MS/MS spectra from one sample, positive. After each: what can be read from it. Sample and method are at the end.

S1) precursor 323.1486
- 149.0233  100 C8H5O3+
- 163.0390  74 C9H7O3+
- 207.0651  60 C11H11O4+
- 189.0546  51 C11H9O3+
- 323.1474  16 precursor
- 283.0814  12
- 193.0498  4 C10H9O4+
- 217.0855  3
- 59.0489  2
- 247.0953  2
- 291.1210  2
- 231.1022  2
- 233.0804  2
- 133.0286  2
- 203.1068  2
- 245.1171  1
- 249.1122  1
- 117.0551  1
- 217.1208  1
- 185.0965  1
- 238.1344  1
- 145.1016  1
Assignment: Composition C17H23O6+; not identified further. Likely class: Benzene and substituted derivatives. Retention 721 s.

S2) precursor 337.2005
- 235.1328  100 C14H19O3+
- 337.2009  41 precursor
- 151.0753  29 C9H11O2+
- 149.0233  25 C8H5O3+
- 97.0282  18 C5H5O2+
- 207.1378  12 C13H19O2+
- 207.0652  12 C11H11O4+
- 305.1747  10 C18H25O4+
- 189.1273  7 C13H17O+
- 129.0545  5 C6H9O3+
- 189.0546  5
- 217.1224  3
- 319.1895  3
- 161.0960  3
- 287.1646  3
- 249.1115  3
- 175.1122  2
- 157.1013  2
- 231.1366  2
- 179.1066  2
- 277.1807  2
- 231.1008  2
Assignment: Composition C19H29O5+; not identified further. Retention 747 s.

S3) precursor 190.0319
- 190.0321  100 precursor
- 162.0371  15 C9H8NS+
- 148.0215  9 C8H6NS+
- 166.0323  1
Assignment: Composition C10H8NOS+; not identified further. Retention 736 s.
Structure candidates for C10H9NO2S [M+H-H2O]+, most likely first: 3-(1,3-benzothiazol-2-yl)propanoic acid, O=C(O)CCc1nc2ccccc2s1: 0.37; none of these: 0.63

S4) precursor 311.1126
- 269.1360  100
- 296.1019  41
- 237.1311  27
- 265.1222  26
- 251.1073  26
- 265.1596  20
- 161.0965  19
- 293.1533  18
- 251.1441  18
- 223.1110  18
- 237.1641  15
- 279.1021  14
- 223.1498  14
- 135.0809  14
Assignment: Unassigned. Retention 721 s.

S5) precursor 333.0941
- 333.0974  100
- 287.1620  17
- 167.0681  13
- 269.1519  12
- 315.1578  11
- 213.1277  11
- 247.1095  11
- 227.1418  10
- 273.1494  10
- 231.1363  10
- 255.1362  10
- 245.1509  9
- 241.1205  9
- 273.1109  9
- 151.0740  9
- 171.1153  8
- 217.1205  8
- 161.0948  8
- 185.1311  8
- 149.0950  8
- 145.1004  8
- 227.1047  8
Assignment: Unassigned. Retention 720 s.

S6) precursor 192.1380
- 192.1382  100 precursor
- 119.0490  83 C8H7O+
- 100.0755  5 C5H10NO+
- 72.0442  1
Assignment: Composition C12H18NO+; not identified further. Likely class: Benzene and substituted derivatives. Retention 720 s.

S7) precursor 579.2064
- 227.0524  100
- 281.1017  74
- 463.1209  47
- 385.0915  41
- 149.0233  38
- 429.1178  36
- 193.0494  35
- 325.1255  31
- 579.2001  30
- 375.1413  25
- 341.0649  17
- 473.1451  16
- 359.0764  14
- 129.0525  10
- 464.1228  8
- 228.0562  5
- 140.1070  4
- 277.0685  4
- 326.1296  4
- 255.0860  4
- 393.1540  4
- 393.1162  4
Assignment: No confident match or formula. Retention 733 s.

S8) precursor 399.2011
- 149.0235  100 C8H5O3+
- 207.0654  86 C11H11O4+
- 323.1503  40
- 163.0392  31 C9H7O3+
- 189.0548  26 C11H9O3+
- 59.0490  19 C3H7O+
- 283.0815  12 C13H15O7+
- 323.1139  10
- 208.0689  7
- 193.0496  6 C10H9O4+
- 150.0268  6
- 324.1534  5
- 117.0546  5 C5H9O3+
- 265.1066  4
- 167.0341  3
- 164.0423  3
- 190.0585  3
- 247.0966  2
- 117.0911  1
- 284.0850  1
- 233.0811  1
- 324.1180  1
Assignment: Likely formula C20H30O8 ([M+H]+, ion C20H31O8+). Retention 743 s.
Structure candidates for C20H30O8 [M+H]+, most likely first: bis[2-(2-hydroxypropoxy)propyl] benzene-1,4-dicarboxylate, CC(O)COC(C)COC(=O)c1ccc(C(=O)OCC(C)OCC(C)O)cc1: 0.21; CC(O)COCC(C)OC(=O)c1ccc(C(=O)OC(C)COCC(C)O)cc1: 0.08; bis[3-(3-hydroxypropoxy)propyl] benzene-1,4-dicarboxylate, O=C(OCCCOCCCO)c1ccc(C(=O)OCCCOCCCO)cc1: 0.06; bis[3-(3-hydroxypropoxy)propyl] benzene-1,3-dicarboxylate, O=C(OCCCOCCCO)c1cccc(C(=O)OCCCOCCCO)c1: 0.05; none of these: 0.60

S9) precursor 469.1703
- 193.0496  100 C10H9O4+
- 149.0234  61 C8H5O3+
- 157.0496  56 C7H9O4+
- 295.1179  49 C15H19O6+
- 99.0076  43 C4H3O3+
- 255.0864  35 C12H15O6+
- 189.0547  30 C11H9O3+
- 207.0652  21 C11H11O4+
- 233.0804  6 C13H13O4+
- 407.1353  6
- 163.0393  6 C9H7O3+
- 133.0283  5 C8H5O2+
- 309.0954  4
- 143.0344  4
- 117.0547  3
- 469.1738  3 precursor
- 177.0549  2
- 255.1399  2
- 123.0806  2
- 215.1060  1
- 147.1172  1
- 131.0859  1
Assignment: Likely formula C22H28O11 ([M+H]+, ion C22H29O11+). Retention 740 s.

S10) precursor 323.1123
- 163.0390  100 C9H7O3+
- 149.0233  68 C8H5O3+
- 189.0546  57 C11H9O3+
- 207.0652  49 C11H11O4+
- 283.0812  17 C13H15O7+
- 323.1120  8 precursor
- 193.0498  3
- 233.0808  2
- 117.0548  2
- 59.0490  2
- 133.0289  1
Assignment: Best ion formula, uncertain: C16H19O7+. Retention 747 s.

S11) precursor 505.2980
- 505.2982  100 precursor
- 447.2929  19 C21H44NaO8+
- 149.0233  18 C8H5O3+
- 193.0494  9 C10H9O4+
- 341.0659  6
- 295.0812  6
- 241.0316  4
- 389.2515  2 C18H38NaO7+
- 371.2072  2
- 448.3008  2
- 385.0934  2
- 429.2448  1 C20H38NaO8+
- 331.2086  1 C15H32NaO6+
- 429.1172  1
- 432.2576  1
- 269.0654  1
- 339.1062  1
- 237.0752  1 C12H13O5+
- 143.0315  1 C4H8NaO4+
- 207.0637  1
- 171.1168  1
- 461.2169  1
Assignment: Likely formula C23H46O10 ([M+Na]+, ion C23H46NaO10+). Retention 728 s.
Structure candidates for C23H46O10 [M+Na]+, most likely first: CC(O)COC(C)COC(C)COC(C)COC(C)COC(C)COC(C)COCC(=O)O (in silico): 0.09; CC(CO)OCC(C)OCC(C)OCC(C)OCC(C)OCC(C)OCC(C)OCC(=O)O (in silico): 0.05; none of these: 0.86

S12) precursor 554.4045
- 312.2173  100 C17H30NO4+
- 156.1021  73 C8H14NO2+
- 518.3845  70 C31H52NO5+
- 536.3952  57 C31H54NO6+
- 554.4055  45 precursor
- 462.3582  45 C28H48NO4+
- 444.3474  43 C28H46NO3+
- 238.1804  40 C14H24NO2+
- 294.2067  33 C17H28NO3+
- 500.3736  30 C31H50NO4+
- 519.3878  23
- 480.3691  22 C28H50NO5+
- 537.3979  18
- 313.2207  17
- 284.2222  15 C16H30NO3+
- 266.2118  15 C16H28NO2+
- 95.0855  14 C7H11+
- 463.3616  13
- 240.1597  10 C13H22NO3+
- 445.3513  10
- 501.3776  9
- 210.1853  9 C13H24NO+
Assignment: Composition C31H56NO7+; not identified further. Retention 745 s.

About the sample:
Source given for the study: environmental samples
Acquired on: Q Exactive
Preparation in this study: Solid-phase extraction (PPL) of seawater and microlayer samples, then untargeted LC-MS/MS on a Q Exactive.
Run details: setting: seaspray mesocosm; material: dissolved organic matter; extract: solid-phase extraction (PPL)
Project: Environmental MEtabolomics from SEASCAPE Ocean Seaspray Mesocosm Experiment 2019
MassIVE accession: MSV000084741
